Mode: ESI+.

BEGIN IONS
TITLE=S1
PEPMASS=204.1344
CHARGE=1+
84.0809 100 C5H10N+
101.1074 5 C5H13N2+
129.1023 61 C6H13N2O+ (C2H5NO2 lost)
130.0864 37 C6H12NO2+ (C2H6N2O lost)
141.1021 6 C7H13N2O+ (CH5NO2 lost)
147.1129 21 C6H15N2O2+ (C2H3NO lost)
169.0980 5 C8H13N2O2+ (H2O + NH3 lost)
182.9439 5
186.1237 5 C8H16N3O2+ (H2O lost)
187.1077 9 C8H15N2O3+ (NH3 lost)
193.9874 11
204.1345 13 precursor
END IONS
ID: Composition C8H18N3O3+; not identified further. Likely class: Carboxylic acids and derivatives. RT = 0.2 min

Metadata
Organism or sample type: Mus musculus
Acquired on: Q Exactive
This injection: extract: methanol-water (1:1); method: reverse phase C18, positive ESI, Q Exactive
Data set: ABX 3D Mouse Plates 1-16
